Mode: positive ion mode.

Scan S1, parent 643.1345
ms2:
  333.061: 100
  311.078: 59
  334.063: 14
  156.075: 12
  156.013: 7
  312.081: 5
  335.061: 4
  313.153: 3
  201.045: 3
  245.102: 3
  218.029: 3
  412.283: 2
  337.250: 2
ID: Composition C24H28N8NaO8S2+; not identified further. Class: Benzene and substituted derivatives. Confidence 1.00. Eluted at 3.8 min.

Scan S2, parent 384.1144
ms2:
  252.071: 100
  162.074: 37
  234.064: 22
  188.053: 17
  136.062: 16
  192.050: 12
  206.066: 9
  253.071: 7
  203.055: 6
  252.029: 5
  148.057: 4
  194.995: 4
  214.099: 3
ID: C14H17N5O8, seen as [M+H]+. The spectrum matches S-N6-succinyladenosine, OC(=O)CC(Nc1ncnc2c1ncn2C1OC(CO)C(O)C1O)C(=O)O (MSI level 2). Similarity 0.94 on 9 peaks. Eluted at 0.7 min.
Annotated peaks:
  188.053 = C7H10NO5+
  206.066 = C8H8N5O2+
  252.071 = C9H10N5O4+ (*n1cnc2c(NC(CC(=O)O)C(=O)O)ncnc21)

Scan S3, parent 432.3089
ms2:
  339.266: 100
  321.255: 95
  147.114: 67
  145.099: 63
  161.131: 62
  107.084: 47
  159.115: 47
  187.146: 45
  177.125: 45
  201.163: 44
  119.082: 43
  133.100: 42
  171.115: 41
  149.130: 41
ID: Composition C26H42NO4+; not identified further. Confidence 0.95. Eluted at 4.3 min.
Annotated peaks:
  107.084 = C8H11+
  133.100 = C10H13+
  145.099 = C11H13+
  147.114 = C11H15+
  149.130 = C11H17+
  159.115 = C12H15+
  161.131 = C12H17+
  171.115 = C13H15+
  177.125 = C12H17O+
  187.146 = C14H19+
  201.163 = C15H21+
  321.255 = C24H33+
  339.266 = C24H35O+ loss of C2H7NO3

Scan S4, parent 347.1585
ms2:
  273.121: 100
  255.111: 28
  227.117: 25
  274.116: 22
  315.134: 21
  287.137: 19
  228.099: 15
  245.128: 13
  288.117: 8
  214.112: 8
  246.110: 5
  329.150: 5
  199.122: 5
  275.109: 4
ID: C18H23N2O5+; most likely C18H22N2O5 as [M+H]+. No structure assigned. Confidence 0.93. Eluted at 2.9 min.
Annotated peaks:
  199.122 = C13H15N2+
  227.117 = C14H15N2O+
  228.099 = C14H14NO2+
  245.128 = C14H17N2O2+
  246.110 = C14H16NO3+
  255.111 = C15H15N2O2+ loss of C3H8O3
  273.121 = C15H17N2O3+ loss of C3H6O2
  287.137 = C16H19N2O3+ loss of C2H4O2
  315.134 = C17H19N2O4+ loss of CH4O

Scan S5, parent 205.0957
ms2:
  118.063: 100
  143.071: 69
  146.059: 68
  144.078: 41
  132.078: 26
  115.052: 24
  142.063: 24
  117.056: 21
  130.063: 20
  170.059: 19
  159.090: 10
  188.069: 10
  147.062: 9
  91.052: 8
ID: Tryptophan, C11H12N2O2, [M+H]+, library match (level 2). SMILES NC(Cc1c[nH]c2ccccc12)C(=O)O. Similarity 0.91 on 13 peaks. Eluted at 0.9 min.
Annotated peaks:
  91.052 = C7H7+
  115.052 = C9H7+ loss of C2H6N2O2
  118.063 = C8H8N+ (*c1c[nH]c2ccccc12)
  130.063 = C9H8N+ indolylmethyl (quinolinium)
  132.078 = C9H10N+ (*Cc1c[nH]c2ccccc12)
  142.063 = C10H8N+ loss of CH5NO2
  144.078 = C10H10N+ loss of CH3NO2
  146.059 = C9H8NO+ loss of C2H5NO
  159.090 = C10H11N2+ tryptophan immonium
  170.059 = C11H8NO+ loss of H2O + NH3
  188.069 = C11H10NO2+ loss of NH3

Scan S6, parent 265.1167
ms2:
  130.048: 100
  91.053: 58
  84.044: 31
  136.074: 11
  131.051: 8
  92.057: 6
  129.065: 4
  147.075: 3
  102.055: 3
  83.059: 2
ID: Neutral formula C13H16N2O4 ([M+H]+); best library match Phenylacetylglutamine, SMILES NC(=O)CCC(NC(=O)Cc1ccccc1)C(=O)O. Belongs to Carboxylic acids and derivatives. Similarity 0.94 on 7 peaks. Eluted at 1.6 min.
Annotated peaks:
  83.059 = C4H7N2+
  84.044 = C4H6NO+
  91.053 = C7H7+ benzyl/tropylium
  129.065 = C5H9N2O2+
  130.048 = C5H8NO3+ (*C(CCC(N)=O)C(=O)O)
  136.074 = C8H10NO+ (*NC(=O)Cc1ccccc1)
  147.075 = C5H11N2O3+ (*NC(CCC(N)=O)C(=O)O)

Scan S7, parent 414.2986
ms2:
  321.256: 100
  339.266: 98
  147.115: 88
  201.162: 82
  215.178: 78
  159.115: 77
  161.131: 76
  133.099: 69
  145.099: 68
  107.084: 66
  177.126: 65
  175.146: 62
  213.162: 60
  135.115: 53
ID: Composition C26H40NO3+; not identified further. Class: Steroids and steroid derivatives. May be an in-source fragment. Confidence 1.00. Eluted at 4.3 min.
Annotated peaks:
  107.084 = C8H11+
  133.099 = C10H13+
  135.115 = C10H15+
  145.099 = C11H13+
  147.115 = C11H15+
  159.115 = C12H15+
  161.131 = C12H17+
  175.146 = C13H19+
  177.126 = C12H17O+
  201.162 = C15H21+
  213.162 = C16H21+
  215.178 = C16H23+
  321.256 = C24H33+ loss of C2H7NO3
  339.266 = C24H35O+ loss of C2H5NO2

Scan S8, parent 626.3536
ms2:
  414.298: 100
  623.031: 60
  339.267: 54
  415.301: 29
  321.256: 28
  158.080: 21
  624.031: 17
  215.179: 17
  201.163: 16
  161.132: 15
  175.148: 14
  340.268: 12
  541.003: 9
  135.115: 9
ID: C32H52NO11+; most likely C32H51NO11 as [M+H]+. No structure assigned. Class: Steroids and steroid derivatives. Confidence 0.93. Eluted at 4.4 min.
Ranked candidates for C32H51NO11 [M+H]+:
  Glycochenodeoxycholic acid 3-glucuronide, CC(CCC(=O)NCC(=O)O)C1CCC2C3C(O)CC4CC(OC5OC(C(=O)O)C(O)C(O)C5O)CCC4(C)C3CCC12C: 0.23
  CC(CCC(=O)NCC(=O)O)C1CCC2C3CCC4CC(OC5OC(C(=O)O)C(O)C(O)C5O)CCC4(C)C3CC(O)C12C (in silico): 0.13
  something else: 0.64
Annotated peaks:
  135.115 = C10H15+
  158.080 = C7H12NO3+
  161.132 = C12H17+
  175.148 = C13H19+
  201.163 = C15H21+
  215.179 = C16H23+
  321.256 = C24H33+
  339.267 = C24H35O+
  414.298 = C26H40NO3+

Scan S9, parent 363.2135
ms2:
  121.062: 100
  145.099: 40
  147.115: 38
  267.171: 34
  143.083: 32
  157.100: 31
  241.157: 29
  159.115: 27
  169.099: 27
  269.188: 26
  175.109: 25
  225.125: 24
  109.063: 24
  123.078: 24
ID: Neutral formula C21H30O5 ([M+H]+); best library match Hydrocortisone, SMILES C12=CC(=O)CCC1(C)C1C(O)CC3(C)C(CCC3(O)C(=O)CO)C1CC2. Belongs to Steroids and steroid derivatives. Eluted at 4.1 min.
Annotated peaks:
  109.063 = C7H9O+
  121.062 = C8H9O+
  143.083 = C11H11+
  145.099 = C11H13+
  147.115 = C11H15+
  157.100 = C12H13+
  159.115 = C12H15+
  169.099 = C13H13+
  175.109 = C12H15O+
  241.157 = C17H21O+
  267.171 = C19H23O+ loss of C2H8O4
  269.188 = C19H25O+ loss of C2H6O4

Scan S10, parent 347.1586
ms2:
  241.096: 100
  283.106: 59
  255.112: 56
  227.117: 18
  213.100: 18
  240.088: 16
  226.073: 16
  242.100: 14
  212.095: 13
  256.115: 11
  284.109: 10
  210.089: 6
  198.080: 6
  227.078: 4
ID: C18H23N2O5+; most likely C18H22N2O5 as [M+H]+. No structure assigned. Confidence 0.94. Eluted at 4.4 min.
Annotated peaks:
  210.089 = C14H12NO+
  213.100 = C13H13N2O+
  227.117 = C14H15N2O+
  241.096 = C14H13N2O2+
  255.112 = C15H15N2O2+ loss of C3H8O3
  283.106 = C16H15N2O3+ loss of C2H8O2

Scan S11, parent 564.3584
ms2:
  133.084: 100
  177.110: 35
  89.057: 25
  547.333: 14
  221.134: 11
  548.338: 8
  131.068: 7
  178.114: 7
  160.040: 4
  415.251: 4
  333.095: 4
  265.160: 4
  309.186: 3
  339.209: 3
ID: [M+NH4]+ of C24H50O13. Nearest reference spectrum dodecaethylene glycol, OCCOCCOCCOCCOCCOCCOCCOCCOCCOCCOCCOCCO; the fit is partial, so an isomer is as likely. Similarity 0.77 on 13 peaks. Eluted at 3.3 min.
Annotated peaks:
  131.068 = C6H11O3+
  133.084 = C6H13O3+
  177.110 = C8H17O4+
  547.333 = C24H51O13+ loss of NH3

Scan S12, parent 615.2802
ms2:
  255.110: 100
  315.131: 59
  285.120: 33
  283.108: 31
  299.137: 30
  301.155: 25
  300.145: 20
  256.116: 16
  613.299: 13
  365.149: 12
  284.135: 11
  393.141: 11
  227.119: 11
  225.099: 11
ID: C34H39N4O7+; most likely C34H38N4O7 as [M+H]+. No structure assigned. Confidence 0.91. Eluted at 4.1 min.
Annotated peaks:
  225.099 = C14H13N2O+
  255.110 = C15H15N2O2+
  285.120 = C16H17N2O3+
  300.145 = C20H18N3+
  315.131 = C17H19N2O4+

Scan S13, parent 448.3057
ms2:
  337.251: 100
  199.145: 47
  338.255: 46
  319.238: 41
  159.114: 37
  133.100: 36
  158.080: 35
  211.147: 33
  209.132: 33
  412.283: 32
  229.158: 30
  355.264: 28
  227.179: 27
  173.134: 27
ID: Composition C26H42NO5+; not identified further. Class: Steroids and steroid derivatives. Confidence 1.00. Eluted at 4.4 min.
Annotated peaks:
  133.100 = C10H13+
  158.080 = C7H12NO3+
  159.114 = C12H15+
  199.145 = C15H19+
  209.132 = C16H17+
  211.147 = C16H19+
  227.179 = C17H23+
  229.158 = C16H21O+
  319.238 = C24H31+
  337.251 = C24H33O+
  412.283 = C26H38NO3+ loss of 2 H2O

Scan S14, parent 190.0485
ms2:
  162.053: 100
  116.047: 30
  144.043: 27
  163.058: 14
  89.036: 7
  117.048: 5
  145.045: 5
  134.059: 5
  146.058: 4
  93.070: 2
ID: C10H7NO3, seen as [M+H]+. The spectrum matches Kynurenic acid, c12ccccc1c(=O)cc(C(=O)O)[nH]2 (MSI level 2). Class: Organoheterocyclic compounds / Quinolines and derivatives. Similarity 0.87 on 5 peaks. Eluted at 1.2 min.
Annotated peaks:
  89.036 = C7H5+
  116.047 = C8H6N+ loss of C2H2O3
  134.059 = C8H8NO+ loss of C2O2
  144.043 = C9H6NO+ loss of CH2O2
  162.053 = C9H8NO2+ loss of CO

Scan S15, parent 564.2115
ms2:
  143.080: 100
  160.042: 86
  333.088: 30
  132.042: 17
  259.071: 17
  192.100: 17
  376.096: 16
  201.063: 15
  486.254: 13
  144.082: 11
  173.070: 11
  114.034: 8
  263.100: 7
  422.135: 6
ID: C25H34N5O8S+; most likely C25H33N5O8S as [M+H]+. No structure assigned. Confidence 0.91. Eluted at 4.5 min.
Ranked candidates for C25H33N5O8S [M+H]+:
  CCOC(=O)C(NC(=O)C(NC(=O)N1CCN(CC)C(=O)C1=O)c1ccccc1)C1NC(C(=O)O)C(C)(C)S1 (in silico): 0.22
  something else: 0.78
Annotated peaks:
  132.042 = C8H6NO+
  143.080 = C6H11N2O2+
  160.042 = C6H10NO2S+
  173.070 = C10H9N2O+
  192.100 = C11H14NO2+
  263.100 = C13H15N2O4+
  333.088 = C16H17N2O4S+

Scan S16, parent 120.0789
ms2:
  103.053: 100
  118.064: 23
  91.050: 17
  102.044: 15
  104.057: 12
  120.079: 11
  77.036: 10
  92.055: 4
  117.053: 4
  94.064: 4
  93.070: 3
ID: Composition C8H10N+; not identified further. Confidence 1.00. Eluted at 0.5 min.
Annotated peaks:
  103.053 = C8H7+ loss of NH3
  120.079 = precursor

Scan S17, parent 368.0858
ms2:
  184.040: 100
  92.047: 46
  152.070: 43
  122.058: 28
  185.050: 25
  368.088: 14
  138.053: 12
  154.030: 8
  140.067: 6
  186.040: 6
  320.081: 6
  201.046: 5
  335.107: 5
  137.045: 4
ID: Putatively Pantoprazole sulfide (C16H15F2N3O3S, [M+H]+): COc1ccnc(CSc2nc3cc(OC(F)F)ccc3[nH]2)c1OC. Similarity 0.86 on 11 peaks. Eluted at 4.0 min.
Annotated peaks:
  92.047 = C6H6N+
  122.058 = C7H8NO+
  320.081 = C15H12F2N3O3+ loss of CH4S
  368.088 = precursor

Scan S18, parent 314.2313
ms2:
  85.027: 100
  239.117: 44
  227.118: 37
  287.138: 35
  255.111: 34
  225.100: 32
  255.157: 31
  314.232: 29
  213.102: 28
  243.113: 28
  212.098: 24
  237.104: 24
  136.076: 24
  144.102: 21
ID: Lipid: CAR 10:1 (C17H31NO4, [M+H]+). Eluted at 4.5 min.
Annotated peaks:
  85.027 = C4H5O2+
  136.076 = C8H10NO+
  144.102 = C7H14NO2+
  255.157 = C14H23O4+ loss of C3H9N
  314.232 = precursor

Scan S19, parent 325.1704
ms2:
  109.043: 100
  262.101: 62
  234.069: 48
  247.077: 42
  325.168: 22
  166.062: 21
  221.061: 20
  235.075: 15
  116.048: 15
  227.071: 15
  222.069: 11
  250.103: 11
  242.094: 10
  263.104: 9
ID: C20H21FN2O, seen as [M+H]+. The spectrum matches Citalopram, N#Cc1ccc2c(c1)COC2(CCCN(C)C)c1ccc(F)cc1 (MSI level 2). Belongs to Benzenoids / Benzene and substituted derivatives. Eluted at 4.2 min.
Annotated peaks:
  109.043 = C7H6F+ fluorobenzyl
  116.048 = C8H6N+
  166.062 = C12H8N+
  222.069 = C15H9FN+
  242.094 = C15H13FNO+ loss of C5H9N
  262.101 = C18H13FN+ loss of C2H9NO
  325.168 = precursor

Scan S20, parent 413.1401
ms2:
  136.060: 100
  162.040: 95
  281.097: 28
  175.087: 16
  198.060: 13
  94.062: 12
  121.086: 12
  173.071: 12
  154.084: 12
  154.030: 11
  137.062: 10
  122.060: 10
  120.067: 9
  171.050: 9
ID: Tentative: N6-Threonylcarbamoyladenosine (C15H20N6O8, [M+H]+), CC(O)C(NC(=O)Nc1ncnc2c1ncn2C1OC(CO)C(O)C1O)C(=O)O, or a close isomer. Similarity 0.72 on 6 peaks. Eluted at 1.9 min.
Annotated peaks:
  162.040 = C6H4N5O+
  281.097 = C10H13N6O4+

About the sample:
Organism: Homo sapiens
Instrument: maXis
Material: plasma
Dataset: S aureus infection biomarkers
